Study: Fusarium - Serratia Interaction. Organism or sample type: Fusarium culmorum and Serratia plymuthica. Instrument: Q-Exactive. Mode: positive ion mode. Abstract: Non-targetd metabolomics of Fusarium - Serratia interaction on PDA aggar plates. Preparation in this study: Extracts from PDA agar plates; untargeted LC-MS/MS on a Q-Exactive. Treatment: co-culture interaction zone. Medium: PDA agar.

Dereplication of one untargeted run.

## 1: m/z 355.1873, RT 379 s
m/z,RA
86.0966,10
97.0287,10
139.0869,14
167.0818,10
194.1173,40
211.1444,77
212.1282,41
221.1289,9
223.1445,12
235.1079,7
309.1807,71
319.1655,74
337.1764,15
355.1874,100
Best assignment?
Likely formula C17H26N2O6 ([M+H]+, ion C17H27N2O6+).
Peaks:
86.0966 C5H12N+
97.0287 C5H5O2+
139.0869 C7H11N2O+
167.0818 C8H11N2O2+
194.1173 C11H16NO2+
211.1444 C11H19N2O2+
212.1282 C11H18NO3+
221.1289 C12H17N2O2+
223.1445 C12H19N2O2+
235.1079 C12H15N2O3+
309.1807 C16H25N2O4+ loss of CH2O2
319.1655 C17H23N2O4+ loss of 2 H2O
337.1764 C17H25N2O5+ loss of H2O
355.1874 C17H27N2O6+ (precursor)
Structure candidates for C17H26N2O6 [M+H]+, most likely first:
CC(C)CC1C(=O)N2CCCC2C2(O)OC(C(=O)O)(C(C)C)C(=O)N12: 0.27
something else: 0.73

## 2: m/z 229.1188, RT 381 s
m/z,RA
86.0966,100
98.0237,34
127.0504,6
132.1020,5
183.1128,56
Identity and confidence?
Likely formula C10H16N2O4 ([M+H]+, ion C10H17N2O4+). Likely class: Carboxylic acids and derivatives.
Peaks:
86.0966 C5H12N+
98.0237 C4H4NO2+
127.0504 C5H7N2O2+
132.1020 C6H14NO2+ loss of C4H3NO2
183.1128 C9H15N2O2+ loss of CH2O2
Structure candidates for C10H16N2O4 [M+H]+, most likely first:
CC(C)CC(NC(=O)C=CC(N)=O)C(=O)O (in silico): 0.16
CCC(C)C(NC(=O)C=CC(N)=O)C(=O)O (in silico): 0.05
something else: 0.79

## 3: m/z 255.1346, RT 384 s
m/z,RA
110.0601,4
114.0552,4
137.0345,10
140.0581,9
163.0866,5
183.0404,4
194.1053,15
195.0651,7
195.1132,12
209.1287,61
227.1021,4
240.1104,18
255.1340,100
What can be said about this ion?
Tentative composition C12H19N2O4+.
Peaks:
110.0601 C6H8NO+
114.0552 C5H8NO2+
137.0345 C6H5N2O2+
140.0581 C6H8N2O2+•
163.0866 C9H11N2O+ loss of C3H8O3
183.0404 C7H7N2O4+ loss of C5H12
194.1053 C10H14N2O2+•
195.0651 C10H11O4+ loss of C2H8N2
195.1132 C10H15N2O2+ loss of C2H4O2
209.1287 C11H17N2O2+ loss of CH2O2
227.1021 C10H15N2O4+ loss of C2H4
240.1104 C11H16N2O4+•
255.1340 C12H19N2O4+ (precursor)

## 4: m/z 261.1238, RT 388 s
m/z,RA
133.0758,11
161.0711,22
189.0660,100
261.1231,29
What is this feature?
The ion is C14H17N2O3+.
Peaks:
133.0758 C8H9N2+
161.0711 C9H9N2O+
189.0660 C10H9N2O2+ loss of C4H8O
261.1231 C14H17N2O3+ (precursor)

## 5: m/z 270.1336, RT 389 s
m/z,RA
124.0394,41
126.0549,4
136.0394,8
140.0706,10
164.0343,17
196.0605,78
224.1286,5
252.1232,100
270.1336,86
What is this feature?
Likely formula C13H19NO5 ([M+H]+, ion C13H20NO5+). Likely class: Carboxylic acids and derivatives.
Peaks:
124.0394 C6H6NO2+
126.0549 C6H8NO2+
136.0394 C7H6NO2+
140.0706 C7H10NO2+
196.0605 C9H10NO4+ loss of C4H10O
224.1286 C12H18NO3+ loss of CH2O2
252.1232 C13H18NO4+ loss of H2O
270.1336 C13H20NO5+ (precursor)
Structure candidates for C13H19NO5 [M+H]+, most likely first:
COC(O)(CC(C)C)C1Oc2cc(C)[nH]c(=O)c2O1: 0.13
something else: 0.87

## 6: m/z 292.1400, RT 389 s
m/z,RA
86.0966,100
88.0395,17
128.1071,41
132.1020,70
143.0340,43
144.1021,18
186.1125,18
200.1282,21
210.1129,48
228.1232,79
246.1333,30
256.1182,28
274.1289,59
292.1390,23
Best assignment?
Likely formula C12H21NO7 ([M+H]+, ion C12H22NO7+). Likely class: Carboxylic acids and derivatives.
Peaks:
86.0966 C5H12N+
88.0395 C3H6NO2+
128.1071 C7H14NO+
132.1020 C6H14NO2+
143.0340 C6H7O4+
144.1021 C7H14NO2+
186.1125 C9H16NO3+
200.1282 C10H18NO3+ loss of C2H4O4
210.1129 C11H16NO3+ loss of CH6O4
228.1232 C11H18NO4+ loss of CH2O2 + H2O
246.1333 C11H20NO5+ loss of CH2O2
256.1182 C12H18NO5+ loss of 2 H2O
274.1289 C12H20NO6+ loss of H2O
292.1390 C12H22NO7+ (precursor)
Structure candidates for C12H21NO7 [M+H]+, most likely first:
CC(C)CC(N=CC1(O)OCC(O)C(O)C1O)C(=O)O: 0.06
CC(C)CC(NCC1(O)OC(CO)C(=O)C1O)C(=O)O (in silico): 0.04
something else: 0.90

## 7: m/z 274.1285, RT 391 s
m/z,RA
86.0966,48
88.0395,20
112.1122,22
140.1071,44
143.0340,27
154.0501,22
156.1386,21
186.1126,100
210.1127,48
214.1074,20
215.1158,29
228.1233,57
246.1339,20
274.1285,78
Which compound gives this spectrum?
The ion is C12H20NO6+. May be an in-source fragment of 6.
Peaks:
86.0966 C5H12N+
88.0395 C3H6NO2+
112.1122 C7H14N+
140.1071 C8H14NO+
143.0340 C6H7O4+
154.0501 C7H8NO3+
156.1386 C9H18NO+
186.1126 C9H16NO3+ loss of C3H4O3
210.1127 C11H16NO3+ loss of CH2O2 + H2O
214.1074 C10H16NO4+ loss of C2H4O2
228.1233 C11H18NO4+ loss of CH2O2
246.1339 C11H20NO5+ loss of CO
274.1285 C12H20NO6+ (precursor)

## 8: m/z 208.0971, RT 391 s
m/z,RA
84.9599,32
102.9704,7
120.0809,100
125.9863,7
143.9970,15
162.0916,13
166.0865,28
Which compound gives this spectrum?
Neutral formula C11H13NO3 ([M+H]+); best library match N-acetylphenylalanine, SMILES CC(=O)NC(Cc1ccccc1)C(=O)O. Class: Organic acids and derivatives / Carboxylic acids and derivatives.
Peaks:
120.0809 C8H10N+ phenylalanine immonium
162.0916 C10H12NO+ loss of CH2O2
166.0865 C9H12NO2+ loss of C2H2O

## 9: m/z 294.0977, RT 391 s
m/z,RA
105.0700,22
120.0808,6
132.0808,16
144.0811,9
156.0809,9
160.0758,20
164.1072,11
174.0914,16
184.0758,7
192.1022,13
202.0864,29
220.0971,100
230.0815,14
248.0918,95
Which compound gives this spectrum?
The ion is C14H16NO6+. Likely class: Carboxylic acids and derivatives.
Peaks:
105.0700 C8H9+
120.0808 C8H10N+
132.0808 C9H10N+
144.0811 C10H10N+
156.0809 C11H10N+
160.0758 C10H10NO+
164.1072 C10H14NO+
174.0914 C11H12NO+
184.0758 C12H10NO+
192.1022 C11H14NO2+
202.0864 C12H12NO2+ loss of C2H4O4
220.0971 C12H14NO3+ loss of C2H2O3
230.0815 C13H12NO3+ loss of CH2O2 + H2O
248.0918 C13H14NO4+ loss of CH2O2

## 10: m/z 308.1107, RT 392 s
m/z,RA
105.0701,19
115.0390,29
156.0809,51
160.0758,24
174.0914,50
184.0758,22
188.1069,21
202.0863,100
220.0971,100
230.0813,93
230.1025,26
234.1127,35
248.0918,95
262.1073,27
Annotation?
The ion is C15H18NO6+. Likely class: Carboxylic acids and derivatives.
Peaks:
105.0701 C8H9+
115.0390 C5H7O3+
156.0809 C11H10N+
160.0758 C10H10NO+
174.0914 C11H12NO+
184.0758 C12H10NO+
188.1069 C12H14NO+
202.0863 C12H12NO2+
220.0971 C12H14NO3+ loss of C3H4O3
230.0813 C13H12NO3+ loss of C2H6O3
234.1127 C13H16NO3+ loss of C2H2O3
248.0918 C13H14NO4+ loss of C2H4O2
262.1073 C14H16NO4+ loss of CH2O2

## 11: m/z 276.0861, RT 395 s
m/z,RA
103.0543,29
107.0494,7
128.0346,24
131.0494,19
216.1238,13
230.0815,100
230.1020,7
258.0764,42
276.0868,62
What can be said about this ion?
Likely formula C14H13NO5 ([M+H]+, ion C14H14NO5+).
Peaks:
103.0543 C8H7+
107.0494 C7H7O+
128.0346 C5H6NO3+
131.0494 C9H7O+
230.0815 C13H12NO3+ loss of CH2O2
258.0764 C14H12NO4+ loss of H2O
276.0868 C14H14NO5+ (precursor)

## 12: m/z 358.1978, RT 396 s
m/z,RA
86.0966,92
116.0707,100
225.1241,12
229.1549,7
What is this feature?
Likely formula C16H27N3O6 ([M+H]+, ion C16H28N3O6+). Likely class: Carboxylic acids and derivatives.
Peaks:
86.0966 C5H12N+
116.0707 C5H10NO2+
225.1241 C11H17N2O3+
229.1549 C11H21N2O3+
Structure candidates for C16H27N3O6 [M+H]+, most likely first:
CCC(C)C(NC(=O)C(CO)NC(C)=O)C(=O)N1CCCC1C(=O)O (in silico): 0.12
something else: 0.88

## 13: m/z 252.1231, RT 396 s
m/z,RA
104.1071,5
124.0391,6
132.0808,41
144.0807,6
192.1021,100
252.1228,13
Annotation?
The ion is C13H18NO4+. Likely class: Carboxylic acids and derivatives.
Peaks:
104.1071 C5H14NO+
124.0391 C6H6NO2+
132.0808 C9H10N+
144.0807 C10H10N+
192.1021 C11H14NO2+ loss of C2H4O2
252.1228 C13H18NO4+ (precursor)

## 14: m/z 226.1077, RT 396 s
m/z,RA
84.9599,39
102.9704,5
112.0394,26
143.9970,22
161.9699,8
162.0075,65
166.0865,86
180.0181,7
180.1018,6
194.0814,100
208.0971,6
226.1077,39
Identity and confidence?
Likely formula C11H15NO4 ([M+H]+, ion C11H16NO4+).
Peaks:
112.0394 C5H6NO2+
166.0865 C9H12NO2+ loss of C2H4O2
180.1018 C10H14NO2+ loss of CH2O2
194.0814 C10H12NO3+ loss of CH4O
208.0971 C11H14NO3+ loss of H2O
226.1077 C11H16NO4+ (precursor)

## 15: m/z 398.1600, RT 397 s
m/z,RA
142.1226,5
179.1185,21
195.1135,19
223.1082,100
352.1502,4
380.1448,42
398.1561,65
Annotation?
No annotation.

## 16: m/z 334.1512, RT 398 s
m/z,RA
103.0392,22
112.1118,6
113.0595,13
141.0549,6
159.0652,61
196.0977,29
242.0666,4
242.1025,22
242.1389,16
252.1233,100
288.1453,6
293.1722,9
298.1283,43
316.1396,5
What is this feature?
The ion is C14H24NO8+. Likely class: Carboxylic acids and derivatives.
Peaks:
103.0392 C4H7O3+
112.1118 C7H14N+
113.0595 C6H9O2+
141.0549 C7H9O3+
159.0652 C7H11O4+
196.0977 C10H14NO3+
242.1025 C11H16NO5+ loss of C3H8O3
242.1389 C12H20NO4+ loss of C2H4O4
252.1233 C13H18NO4+ loss of CH6O4
288.1453 C13H22NO6+ loss of CH2O2
298.1283 C14H20NO6+ loss of 2 H2O
316.1396 C14H22NO7+ loss of H2O

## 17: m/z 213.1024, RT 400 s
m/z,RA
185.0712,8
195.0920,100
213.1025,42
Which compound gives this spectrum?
Likely formula C13H12N2O ([M+H]+, ion C13H13N2O+).
Peaks:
185.0712 C11H9N2O+ loss of C2H4
195.0920 C13H11N2+ loss of H2O
213.1025 C13H13N2O+ (precursor)
Structure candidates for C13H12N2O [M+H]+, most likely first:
Cordysinin C, CC(O)c1nccc2c1[nH]c1ccccc12: 0.14
2-(9H-beta-Carbolin-1-yl)ethanol, OCCc1nccc2c1[nH]c1ccccc12: 0.06
1-(1H-perimidin-2-yl)ethanol, CC(O)C1=Nc2cccc3cccc(c23)N1: 0.04
1-(9H-pyrido[3,4-b]indol-3-yl)ethanol, CC(O)c1cc2c(cn1)[nH]c1ccccc12: 0.03
something else: 0.73

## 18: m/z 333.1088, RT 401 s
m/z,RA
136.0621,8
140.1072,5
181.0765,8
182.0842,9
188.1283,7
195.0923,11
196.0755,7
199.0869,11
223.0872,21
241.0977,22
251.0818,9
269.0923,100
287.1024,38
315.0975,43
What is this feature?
Likely formula C16H16N2O6 ([M+H]+, ion C16H17N2O6+).
Peaks:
181.0765 C12H9N2+
195.0923 C13H11N2+
196.0755 C13H10NO+
199.0869 C12H11N2O+
223.0872 C14H11N2O+
241.0977 C14H13N2O2+ loss of C2H4O4
251.0818 C15H11N2O2+ loss of CH6O4
269.0923 C15H13N2O3+ loss of CH2O2 + H2O
287.1024 C15H15N2O4+ loss of CH2O2
315.0975 C16H15N2O5+ loss of H2O
Structure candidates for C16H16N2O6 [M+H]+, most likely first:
O=C(O)CCC1(C(=O)O)NC(C(=O)O)Cc2c1[nH]c1ccccc21: 0.23
Nc1ccc(-c2ccc(N)c(OCC(=O)O)c2)cc1OCC(=O)O: 0.17
Nc1ccc(-c2ccc(N)c(C(O)C(=O)O)c2)cc1C(O)C(=O)O: 0.10
something else: 0.50

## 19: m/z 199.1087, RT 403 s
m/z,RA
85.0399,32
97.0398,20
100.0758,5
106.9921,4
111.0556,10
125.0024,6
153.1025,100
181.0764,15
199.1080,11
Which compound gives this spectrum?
Likely formula C9H14N2O3 ([M+H]+, ion C9H15N2O3+). Likely class: Carboxylic acids and derivatives.
Peaks:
85.0399 C3H5N2O+
97.0398 C4H5N2O+
100.0758 C5H10NO+ loss of C4H5NO2
111.0556 C5H7N2O+ loss of C4H8O2
153.1025 C8H13N2O+ loss of CH2O2
199.1080 C9H15N2O3+ (precursor)
Structure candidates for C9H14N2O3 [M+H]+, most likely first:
2-[(2-isocyanoacetyl)amino]-4-methylpentanoic acid, [C-]#[N+]CC(=O)NC(CC(C)C)C(=O)O: 0.25
4-methyl-2-(2-oxo-1H-imidazol-3-yl)pentanoic acid, CC(C)CC(C(=O)O)n1cc[nH]c1=O: 0.07
something else: 0.68

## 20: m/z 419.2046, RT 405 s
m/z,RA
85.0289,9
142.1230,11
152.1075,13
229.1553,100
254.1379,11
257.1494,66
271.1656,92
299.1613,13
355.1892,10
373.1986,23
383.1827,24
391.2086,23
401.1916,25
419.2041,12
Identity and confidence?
The ion is C18H31N2O9+.
Peaks:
85.0289 C4H5O2+
142.1230 C8H16NO+
152.1075 C9H14NO+
229.1553 C11H21N2O3+
254.1379 C13H20NO4+
257.1494 C12H21N2O4+
271.1656 C13H23N2O4+
299.1613 C14H23N2O5+
373.1986 C17H29N2O7+ loss of CH2O2
383.1827 C18H27N2O7+ loss of 2 H2O
391.2086 C17H31N2O8+ loss of CO
401.1916 C18H29N2O8+ loss of H2O
419.2041 C18H31N2O9+ (precursor)
